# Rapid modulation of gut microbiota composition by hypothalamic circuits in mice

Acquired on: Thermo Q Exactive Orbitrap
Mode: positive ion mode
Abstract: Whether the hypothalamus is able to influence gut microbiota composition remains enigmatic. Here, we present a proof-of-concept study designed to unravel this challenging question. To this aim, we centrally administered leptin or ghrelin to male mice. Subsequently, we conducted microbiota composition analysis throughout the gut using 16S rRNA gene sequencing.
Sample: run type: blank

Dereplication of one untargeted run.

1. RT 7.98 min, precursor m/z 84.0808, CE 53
84.0809:100[C5H10N+ precursor] 56.0498:32[C3H6N+ (C2H4 lost)] 53.0025:19
Annotation?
Composition C5H10N+; not identified further.
Structure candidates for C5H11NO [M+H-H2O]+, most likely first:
- Isovaleramide, CC(C)CC(N)=O (20%)
- N-Butylformamide, CCCCNC=O (5%)
- none of these (75%)

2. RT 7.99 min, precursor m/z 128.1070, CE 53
128.1069:100[C7H14NO+ precursor] 116.1004:34 99.0805:73[C6H11O+ (CH3N lost)] 92.0015:43 86.0601:47[C4H8NO+ (C3H6 lost)] 82.0653:38[C5H8N+ (C2H6O lost)] 70.0654:53[C4H8N+ (C3H6O lost)] 66.9888:27 63.9954:29 55.0546:36[C4H7+ (C3H7NO lost)]
Identity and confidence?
Composition C7H14NO+; not identified further.

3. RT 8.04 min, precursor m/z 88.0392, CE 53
88.0394:32[C3H6NO2+ precursor] 71.0605:6 71.0492:6 71.0129:100[C3H3O2+ (NH3 lost)] 70.0653:38
What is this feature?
Composition C3H6NO2+; not identified further.

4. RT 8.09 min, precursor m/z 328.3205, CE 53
328.3212:100[C20H42NO2+ precursor] 283.2635:20[C18H35O2+ (C2H7N lost)] 95.0850:5[C7H11+] 90.0914:20[C4H12NO+] 74.0030:4 72.0809:88[C4H10N+] 71.0859:6[C5H11+] 70.0652:14[C4H8N+] 57.0704:12[C4H9+] 55.0546:4[C4H7+]
What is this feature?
Ion C20H42NO2+, likely [M+H]+ of C20H41NO2; structure open.
Structure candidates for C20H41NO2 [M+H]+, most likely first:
- 2-(dimethylamino)ethyl hexadecanoate, CCCCCCCCCCCCCCCC(=O)OCCN(C)C (16%)
- 1-(dimethylamino)ethyl hexadecanoate, CCCCCCCCCCCCCCCC(=O)OC(C)N(C)C (9%)
- none of these (75%)

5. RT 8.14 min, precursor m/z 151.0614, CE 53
151.0616:100[C6H7N4O+ precursor] 133.0509:7[C6H5N4+ (H2O lost)] 131.9743:2 124.0505:4[C5H6N3O+ (HCN lost)] 113.9635:5 110.0350:12[C4H4N3O+ (C2H3N lost)] 110.0201:3 108.0557:3[C5H6N3+ (HNCO lost)] 106.0399:3[C5H4N3+ (CH3NO lost)] 96.0558:1[C4H6N3+ (C2HNO lost)] 96.0092:2 94.0400:5[C4H4N3+ (C2H3NO lost)] 87.0043:6 82.0401:5[C3H4N3+ (C3H3NO lost)] 81.0448:1[C4H5N2+ (C2H2N2O lost)] 69.0448:3[C3H5N2+ (C3H2N2O lost)] 67.0292:1[C3H3N2+ (C3H4N2O lost)] 55.0294:6[C2H3N2+ (C4H4N2O lost)]
Which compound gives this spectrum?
Composition C6H7N4O+; not identified further. Class: Imidazopyrimidines.

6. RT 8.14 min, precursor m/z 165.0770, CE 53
165.0773:100[C7H9N4O+ precursor] 124.0586:2 124.0505:9[C5H6N3O+ (C2H3N lost)] 113.0461:2 108.0556:6[C5H6N3+ (C2H3NO lost)] 96.0556:3[C4H6N3+ (C3H3NO lost)] 92.0021:2 81.0448:4[C4H5N2+ (C3H4N2O lost)] 77.0913:6 69.0448:9[C3H5N2+ (C4H4N2O lost)] 58.9397:2 55.0294:2[C2H3N2+ (C5H6N2O lost)] 54.0342:2[C3H4N+ (C4H5N3O lost)]
What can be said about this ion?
Composition C7H9N4O+; not identified further. Class: Imidazopyrimidines.

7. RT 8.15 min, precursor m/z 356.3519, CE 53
356.3518:100[C22H46NO2+ precursor] 311.2948:18[C20H39O2+ (C2H7N lost)] 90.0916:12[C4H12NO+] 72.0809:76[C4H10N+] 70.0652:10[C4H8N+] 69.0703:7[C5H9+] 57.0701:12[C4H9+]
What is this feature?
Ion C22H46NO2+, likely [M+H]+ of C22H45NO2; structure open. Class: Fatty Acyls.
Structure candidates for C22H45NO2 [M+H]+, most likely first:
- 2-(dimethylamino)ethyl octadecanoate, CCCCCCCCCCCCCCCCCC(=O)OCCN(C)C (28%)
- 1-(dimethylamino)ethyl octadecanoate, CCCCCCCCCCCCCCCCCC(=O)OC(C)N(C)C (4%)
- none of these (68%)

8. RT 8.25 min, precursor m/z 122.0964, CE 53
122.0965:100[C8H12N+ precursor] 105.0701:37[C8H9+ (NH3 lost)] 103.0541:4 95.0491:4 92.0015:4 79.0543:12[C6H7+ (C2H5N lost)] 75.0758:20
What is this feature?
Composition C8H12N+; not identified further.

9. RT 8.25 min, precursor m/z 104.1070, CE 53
104.1071:63[C5H14NO+ precursor] 87.0441:5 60.0812:18[C3H10N+ (C2H4O lost)] 58.0655:100[C3H8N+ (C2H6O lost)]
Annotation?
Composition C5H14NO+; not identified further.

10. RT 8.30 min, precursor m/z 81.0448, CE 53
81.0448:70[C4H5N2+ precursor] 67.0293:3 54.0343:100[C3H4N+ (HCN lost)] 53.9979:52
What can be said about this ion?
Ion C4H5N2+, likely [M+H]+ of C4H4N2; structure open.
Structure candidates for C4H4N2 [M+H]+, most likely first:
- Pyrimidine, c1cncnc1 (30%)
- Pyrazine, c1cnccn1 (17%)
- Succinonitrile, N#CCCC#N (9%)
- Pyridazine, c1ccnnc1 (8%)
- cyclobut-3-ene-1,2-diimine, N=c1ccc1=N (6%)
- none of these (30%)

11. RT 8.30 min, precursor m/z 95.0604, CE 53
95.0605:10[C5H7N2+ precursor] 55.0420:3 54.0343:100[C3H4N+ (C2H3N lost)]
Annotation?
Composition C5H7N2+; not identified further.

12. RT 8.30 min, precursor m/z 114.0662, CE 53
114.0663:100[C4H8N3O+ precursor] 104.0820:4 86.0712:7[C3H8N3+ (CO lost)] 85.0743:1 72.0802:1 72.0443:2[C3H6NO+ (CH2N2 lost)] 68.9661:1
Identity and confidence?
Composition C4H8N3O+; not identified further.
Structure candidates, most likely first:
- Creatinine, Cn1cc(O)nc1N as [M+H]+ (14%)
- Creatine, CN(CC(=O)O)C(=N)N as [M+H-H2O]+ (12%)
- none of these (74%)

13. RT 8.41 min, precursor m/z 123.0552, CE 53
123.0554:100[C6H7N2O+ precursor] 96.0444:7[C5H6NO+ (HCN lost)] 95.0605:31[C5H7N2+ (CO lost)] 92.0033:3 80.0496:14[C5H6N+ (HNCO lost)] 78.0339:12[C5H4N+ (CH3NO lost)] 68.0496:4[C4H6N+ (C2HNO lost)] 60.9044:2
Identity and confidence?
Ion C6H7N2O+, likely [M+H]+ of C6H6N2O; structure open.
Structure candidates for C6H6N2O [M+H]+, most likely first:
- Nicotinamide, NC(=O)c1cccnc1 (5%)
- 2-amino-4-iminocyclohexa-2,5-dien-1-one, N=C1C=CC(=O)C(N)=C1 (5%)
- Isonicotinamide, NC(=O)c1ccncc1 (5%)
- 4,5-dihydro-1H-pyrrolo[3,4-b]pyrrol-6-one, O=C1NCc2cc[nH]c21 (3%)
- none of these (82%)

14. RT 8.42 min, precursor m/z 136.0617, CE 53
136.0618:100[C5H6N5+ precursor] 119.0352:26[C5H3N4+ (NH3 lost)] 118.0792:6 95.0598:8 91.0837:7 83.0634:5 76.0935:5 67.0290:7[C3H3N2+ (C2H3N3 lost)] 65.9073:4 65.0134:4[C3HN2+ (C2H5N3 lost)]
Annotation?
Composition C5H6N5+; not identified further.

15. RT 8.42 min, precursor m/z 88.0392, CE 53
88.0392:32[C3H6NO2+ precursor] 71.0602:6 71.0129:100[C3H3O2+ (NH3 lost)] 70.0654:33
Best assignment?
Composition C3H6NO2+; not identified further.

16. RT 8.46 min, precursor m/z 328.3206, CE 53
328.3212:100[C20H42NO2+ precursor] 283.2635:19[C18H35O2+ (C2H7N lost)] 101.1393:4 90.0914:21[C4H12NO+] 72.0809:99[C4H10N+] 70.0652:13[C4H8N+] 57.0702:14[C4H9+] 56.0499:4[C3H6N+] 55.0545:5[C4H7+]
Best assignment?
Ion C20H42NO2+, likely [M+H]+ of C20H41NO2; structure open. Class: Fatty Acyls.
Structure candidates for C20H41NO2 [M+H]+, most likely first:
- 2-(dimethylamino)ethyl hexadecanoate, CCCCCCCCCCCCCCCC(=O)OCCN(C)C (16%)
- 1-(dimethylamino)ethyl hexadecanoate, CCCCCCCCCCCCCCCC(=O)OC(C)N(C)C (9%)
- none of these (75%)

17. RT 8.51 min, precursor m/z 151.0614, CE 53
151.0616:100[C6H7N4O+ precursor] 133.0509:8[C6H5N4+ (H2O lost)] 124.0507:4[C5H6N3O+ (HCN lost)] 113.9638:5 110.0350:14[C4H4N3O+ (C2H3N lost)] 110.0202:7 108.0556:2[C5H6N3+ (HNCO lost)] 106.0400:4[C5H4N3+ (CH3NO lost)] 96.0093:3 94.0401:6[C4H4N3+ (C2H3NO lost)] 87.0042:7 82.0400:5[C3H4N3+ (C3H3NO lost)] 81.0448:3[C4H5N2+ (C2H2N2O lost)] 79.0291:2[C4H3N2+ (C2H4N2O lost)] 72.9372:3 69.0447:4[C3H5N2+ (C3H2N2O lost)] 67.0292:3[C3H3N2+ (C3H4N2O lost)] 55.0294:7[C2H3N2+ (C4H4N2O lost)]
Which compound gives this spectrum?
Composition C6H7N4O+; not identified further. Class: Imidazopyrimidines.

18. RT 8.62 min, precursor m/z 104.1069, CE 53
104.1071:100[C5H14NO+ precursor] 87.0441:4 86.0965:2 60.0811:33[C3H10N+ (C2H4O lost)] 59.0731:2 58.0655:75[C3H8N+ (C2H6O lost)]
Identity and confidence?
Composition C5H14NO+; not identified further. Class: Organonitrogen compounds.

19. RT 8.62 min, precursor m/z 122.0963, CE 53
122.0965:100[C8H12N+ precursor] 107.0726:8 105.0700:72[C8H9+ (NH3 lost)] 103.0543:10 95.0494:9 92.0047:13 91.9995:7 79.0542:20[C6H7+ (C2H5N lost)] 75.0757:43 73.0670:5 56.9596:4 53.0390:6[C4H5+ (C4H7N lost)]
Annotation?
Composition C8H12N+; not identified further.

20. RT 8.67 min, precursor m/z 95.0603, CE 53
95.0605:6[C5H7N2+ precursor] 55.0420:2 54.0343:100[C3H4N+ (C2H3N lost)]
Best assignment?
Composition C5H7N2+; not identified further.

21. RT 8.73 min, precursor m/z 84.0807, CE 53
84.0809:100[C5H10N+ precursor] 74.0919:11 56.0500:28[C3H6N+ (C2H4 lost)] 53.0027:14
Best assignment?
Composition C5H10N+; not identified further.
Structure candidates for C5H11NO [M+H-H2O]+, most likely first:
- N-Butylformamide, CCCCNC=O (28%)
- Isovaleramide, CC(C)CC(N)=O (10%)
- N-Isobutylformamide, CC(C)CNC=O (6%)
- N-propylacetamide, CCCNC(C)=O (5%)
- Pentanamide, CCCCC(N)=O (5%)
- none of these (46%)

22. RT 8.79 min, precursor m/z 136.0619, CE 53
136.0620:100[C5H6N5+ precursor] 129.9083:6 119.0360:27[C5H3N4+ (NH3 lost)] 94.0398:7[C4H4N3+ (CH2N2 lost)] 92.0245:8[C4H2N3+ (CH4N2 lost)] 91.0542:8 72.9525:5
Best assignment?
Composition C5H6N5+; not identified further. Class: Imidazopyrimidines.

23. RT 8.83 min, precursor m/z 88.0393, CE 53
88.0392:28[C3H6NO2+ precursor] 71.0606:7 71.0492:7 71.0129:100[C3H3O2+ (NH3 lost)] 70.0651:34
What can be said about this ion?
Composition C3H6NO2+; not identified further.

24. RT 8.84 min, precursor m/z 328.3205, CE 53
328.3208:100[C20H42NO2+ precursor] 283.2639:20[C18H35O2+ (C2H7N lost)] 92.0041:8 90.0914:17[C4H12NO+] 72.0809:97[C4H10N+] 71.0858:5[C5H11+] 70.0653:7[C4H8N+] 57.0702:11[C4H9+] 55.0546:5[C4H7+]
Best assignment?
Ion C20H42NO2+, likely [M+H]+ of C20H41NO2; structure open. Class: Fatty Acyls.
Structure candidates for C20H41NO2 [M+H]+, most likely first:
- 2-(dimethylamino)ethyl hexadecanoate, CCCCCCCCCCCCCCCC(=O)OCCN(C)C (16%)
- 1-(dimethylamino)ethyl hexadecanoate, CCCCCCCCCCCCCCCC(=O)OC(C)N(C)C (9%)
- none of these (75%)

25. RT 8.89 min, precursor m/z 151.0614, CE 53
151.0616:100[C6H7N4O+ precursor] 133.0510:7[C6H5N4+ (H2O lost)] 131.9738:2 124.0507:4[C5H6N3O+ (HCN lost)] 113.9637:2 110.0351:13[C4H4N3O+ (C2H3N lost)] 110.0205:3 108.0558:3[C5H6N3+ (HNCO lost)] 106.0399:2[C5H4N3+ (CH3NO lost)] 96.0556:2[C4H6N3+ (C2HNO lost)] 94.0400:4[C4H4N3+ (C2H3NO lost)] 87.0041:4 82.0400:3[C3H4N3+ (C3H3NO lost)] 81.0447:2[C4H5N2+ (C2H2N2O lost)] 79.0291:2[C4H3N2+ (C2H4N2O lost)] 69.0448:3[C3H5N2+ (C3H2N2O lost)] 67.0290:3[C3H3N2+ (C3H4N2O lost)] 55.0294:6[C2H3N2+ (C4H4N2O lost)]
What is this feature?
Composition C6H7N4O+; not identified further. Class: Imidazopyrimidines.

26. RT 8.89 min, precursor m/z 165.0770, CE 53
165.0772:100[C7H9N4O+ precursor] 126.0658:3[C5H8N3O+ (C2HN lost)] 124.0508:10[C5H6N3O+ (C2H3N lost)] 122.9412:3 108.0555:9[C5H6N3+ (C2H3NO lost)] 96.0560:2[C4H6N3+ (C3H3NO lost)] 92.0020:2 81.0448:6[C4H5N2+ (C3H4N2O lost)] 77.0912:8 69.0448:8[C3H5N2+ (C4H4N2O lost)] 63.9139:2 55.0293:3[C2H3N2+ (C5H6N2O lost)] 54.0341:2[C3H4N+ (C4H5N3O lost)]
Best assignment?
Composition C7H9N4O+; not identified further. Class: Imidazopyrimidines.

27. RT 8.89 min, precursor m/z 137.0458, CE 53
137.0459:100[C5H5N4O+ precursor] 119.0355:11[C5H3N4+ (H2O lost)] 110.0352:15[C4H4N3O+ (HCN lost)] 94.0400:6[C4H4N3+ (HNCO lost)] 90.1037:8 82.0401:5[C3H4N3+ (C2HNO lost)] 72.0915:3 55.0295:7[C2H3N2+ (C3H2N2O lost)]
What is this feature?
Ion C5H5N4O+, likely [M+H]+ of C5H4N4O; structure open.
Structure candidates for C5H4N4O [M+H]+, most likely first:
- Allopurinol, Oc1ncnc2n[nH]cc12 (11%)
- none of these (89%)

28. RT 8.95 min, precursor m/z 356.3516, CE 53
356.3528:100[C22H46NO2+ precursor] 311.2951:12[C20H39O2+ (C2H7N lost)] 232.9728:8 92.0032:22 90.0914:21[C4H12NO+] 73.9468:7 72.0809:86[C4H10N+] 71.0859:8[C5H11+] 70.0654:18[C4H8N+] 57.0702:13[C4H9+]
Annotation?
Ion C22H46NO2+, likely [M+H]+ of C22H45NO2; structure open. Class: Fatty Acyls.
Structure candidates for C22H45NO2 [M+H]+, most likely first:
- 2-(dimethylamino)ethyl octadecanoate, CCCCCCCCCCCCCCCCCC(=O)OCCN(C)C (28%)
- 1-(dimethylamino)ethyl octadecanoate, CCCCCCCCCCCCCCCCCC(=O)OC(C)N(C)C (4%)
- none of these (68%)

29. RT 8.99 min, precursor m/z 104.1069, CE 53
104.1070:57[C5H14NO+ precursor] 87.0441:6 60.0811:18[C3H10N+ (C2H4O lost)] 58.0655:100[C3H8N+ (C2H6O lost)]
What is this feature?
Composition C5H14NO+; not identified further.
